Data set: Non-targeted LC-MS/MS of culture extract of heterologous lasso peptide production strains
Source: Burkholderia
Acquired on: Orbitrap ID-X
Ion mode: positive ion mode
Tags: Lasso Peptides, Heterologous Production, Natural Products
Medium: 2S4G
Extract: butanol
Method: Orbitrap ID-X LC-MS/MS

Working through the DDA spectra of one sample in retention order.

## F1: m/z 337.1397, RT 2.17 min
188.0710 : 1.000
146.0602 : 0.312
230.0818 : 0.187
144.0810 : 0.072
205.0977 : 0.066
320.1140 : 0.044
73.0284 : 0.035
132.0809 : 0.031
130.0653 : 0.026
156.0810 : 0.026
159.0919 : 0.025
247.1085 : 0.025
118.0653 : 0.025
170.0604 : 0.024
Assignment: C16H21N2O6+; most likely C16H20N2O6 as [M+H]+. No structure assigned.
Candidates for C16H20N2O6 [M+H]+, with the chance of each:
- NC(Cc1cn(C2OC(CO)C(O)C2O)c2ccccc12)C(=O)O (in silico): 0.13
- NC(Cc1cn(C2OCC(O)C(O)C2O)c2ccccc12)C(=O)O: 0.04
- NC(Cc1c(C2OCC(O)C(O)C2O)[nH]c2ccccc12)C(=O)O: 0.04
- none of these: 0.79

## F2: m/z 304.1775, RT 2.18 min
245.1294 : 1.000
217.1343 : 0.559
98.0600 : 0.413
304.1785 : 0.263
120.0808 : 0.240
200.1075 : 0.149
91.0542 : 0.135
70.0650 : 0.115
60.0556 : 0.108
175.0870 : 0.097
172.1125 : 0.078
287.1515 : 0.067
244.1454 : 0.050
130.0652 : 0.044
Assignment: The ion is C15H22N5O2+.

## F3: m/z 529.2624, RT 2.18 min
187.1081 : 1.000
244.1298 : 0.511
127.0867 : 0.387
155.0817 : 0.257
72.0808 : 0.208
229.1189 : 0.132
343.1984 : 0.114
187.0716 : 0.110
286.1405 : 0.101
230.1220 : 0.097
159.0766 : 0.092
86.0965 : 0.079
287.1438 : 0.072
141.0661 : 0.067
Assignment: C22H37N6O9+; most likely C22H36N6O9 as [M+H]+. No structure assigned. Likely class: Polypeptides.
Candidates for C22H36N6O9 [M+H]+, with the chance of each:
- CC(NC(=O)C1CCCN1C(=O)CNC(=O)C(NC(=O)C(CCC(=O)O)NC(=O)CN)C(C)C)C(=O)O (in silico): 0.14
- none of these: 0.86

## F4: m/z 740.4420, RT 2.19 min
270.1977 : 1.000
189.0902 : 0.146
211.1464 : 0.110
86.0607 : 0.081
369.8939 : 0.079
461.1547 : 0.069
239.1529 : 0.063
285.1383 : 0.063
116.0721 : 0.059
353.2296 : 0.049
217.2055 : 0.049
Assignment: Unknown.

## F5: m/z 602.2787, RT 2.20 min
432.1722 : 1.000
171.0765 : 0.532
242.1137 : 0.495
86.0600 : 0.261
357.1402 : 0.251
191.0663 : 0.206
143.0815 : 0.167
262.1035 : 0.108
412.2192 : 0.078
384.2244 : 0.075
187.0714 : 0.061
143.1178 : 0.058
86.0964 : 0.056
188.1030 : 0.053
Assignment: C24H40N7O11+; most likely C24H39N7O11 as [M+H]+. No structure assigned.

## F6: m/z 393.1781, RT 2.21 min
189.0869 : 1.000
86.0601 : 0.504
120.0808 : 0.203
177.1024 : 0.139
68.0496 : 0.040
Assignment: C18H25N4O6+; most likely C18H24N4O6 as [M+H]+. No structure assigned. Likely class: Carboxylic acids and derivatives.
Candidates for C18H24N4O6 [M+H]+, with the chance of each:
- NC(Cc1ccccc1)C(=O)NCC(=O)N1CC(O)CC1C(=O)NCC(=O)O (in silico): 0.19
- NCC(=O)NC(Cc1ccccc1)C(=O)N1CC(O)CC1C(=O)NCC(=O)O (in silico): 0.03
- none of these: 0.78

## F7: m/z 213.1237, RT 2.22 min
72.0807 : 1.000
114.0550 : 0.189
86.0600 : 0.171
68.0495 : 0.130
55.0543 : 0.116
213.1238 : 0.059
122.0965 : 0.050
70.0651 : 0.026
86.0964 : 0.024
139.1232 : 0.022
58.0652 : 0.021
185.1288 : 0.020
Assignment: The ion is C10H17N2O3+. May be an in-source fragment.

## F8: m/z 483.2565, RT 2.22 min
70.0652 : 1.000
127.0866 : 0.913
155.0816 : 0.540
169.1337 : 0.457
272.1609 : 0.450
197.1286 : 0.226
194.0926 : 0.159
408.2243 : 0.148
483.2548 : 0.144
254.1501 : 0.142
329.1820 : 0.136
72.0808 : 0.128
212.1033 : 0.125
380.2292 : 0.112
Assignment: C21H35N6O7+; most likely C21H34N6O7 as [M+H]+. No structure assigned. Likely class: Polypeptides.
Candidates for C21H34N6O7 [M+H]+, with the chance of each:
- CC(C)C(NC(=O)C1CCCN1C(=O)CNC(=O)C1CCCN1C(=O)CN)C(=O)NCC(=O)O (in silico): 0.18
- none of these: 0.82

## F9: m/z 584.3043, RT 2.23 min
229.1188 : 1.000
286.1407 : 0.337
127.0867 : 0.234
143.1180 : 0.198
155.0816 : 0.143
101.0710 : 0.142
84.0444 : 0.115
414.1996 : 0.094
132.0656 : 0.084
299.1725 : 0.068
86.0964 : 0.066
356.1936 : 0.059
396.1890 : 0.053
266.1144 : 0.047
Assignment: C25H42N7O9+; most likely C25H41N7O9 as [M+H]+. No structure assigned.

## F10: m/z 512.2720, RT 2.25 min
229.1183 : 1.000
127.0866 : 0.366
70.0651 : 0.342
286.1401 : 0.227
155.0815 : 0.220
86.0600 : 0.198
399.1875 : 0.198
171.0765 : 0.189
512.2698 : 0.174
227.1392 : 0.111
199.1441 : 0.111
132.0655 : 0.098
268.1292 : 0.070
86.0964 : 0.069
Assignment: C23H38N5O8+; most likely C23H37N5O8 as [M+H]+. No structure assigned.

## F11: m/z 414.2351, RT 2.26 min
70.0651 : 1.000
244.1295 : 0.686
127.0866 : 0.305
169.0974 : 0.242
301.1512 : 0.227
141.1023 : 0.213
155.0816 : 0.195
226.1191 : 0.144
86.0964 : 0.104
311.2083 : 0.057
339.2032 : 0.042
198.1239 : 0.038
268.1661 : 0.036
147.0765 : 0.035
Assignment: C18H32N5O6+; most likely C18H31N5O6 as [M+H]+. No structure assigned. Likely class: Polypeptides.
Candidates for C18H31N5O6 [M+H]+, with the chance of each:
- CCC(C)C(N)C(=O)NCC(=O)N1CCCC1C(=O)NC(C)C(=O)NCC(=O)O (in silico): 0.22
- none of these: 0.78

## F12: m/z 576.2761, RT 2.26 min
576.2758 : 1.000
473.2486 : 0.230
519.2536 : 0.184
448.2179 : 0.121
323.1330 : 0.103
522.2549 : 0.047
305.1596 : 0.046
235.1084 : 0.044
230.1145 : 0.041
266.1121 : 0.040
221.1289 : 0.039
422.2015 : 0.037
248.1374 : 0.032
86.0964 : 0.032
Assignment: C24H39N7NaO8+; most likely C24H39N7O8 as [M+Na]+. No structure assigned. Likely class: Polypeptides.
